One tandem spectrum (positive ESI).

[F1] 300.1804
m/z=116.071, I=100 <C5H10NO2+ (loss of C10H16O3)>
m/z=268.154, I=38 <C14H22NO4+ (loss of CH4O)>
m/z=125.096, I=36 <C8H13O+ (loss of C7H13NO4)>
m/z=97.101, I=23 <C7H13+>
m/z=203.127, I=18 <C10H19O4+ (loss of C5H7NO)>
m/z=196.133, I=15 <C11H18NO2+ (loss of C4H8O3)>
m/z=107.086, I=13 <C8H11+ (loss of C7H15NO5)>
m/z=98.060, I=11 <C5H8NO+>
m/z=229.143, I=10 <C12H21O4+ (loss of C3H5NO)>
m/z=283.154, I=9 <C15H23O5+ (loss of NH3)>
-> Composition C15H26NO5+; not identified further. Retention 7.6 min.

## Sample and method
Source given for the study: environmental samples
MS platform: Q Exactive
Study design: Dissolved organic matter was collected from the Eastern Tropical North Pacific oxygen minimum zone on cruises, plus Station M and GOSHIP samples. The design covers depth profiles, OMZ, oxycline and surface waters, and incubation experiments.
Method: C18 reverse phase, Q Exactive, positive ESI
Extract: solid phase extraction (PPL), methanol
Material: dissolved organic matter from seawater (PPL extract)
Project: Lab ETNP 2017 and 2018
MassIVE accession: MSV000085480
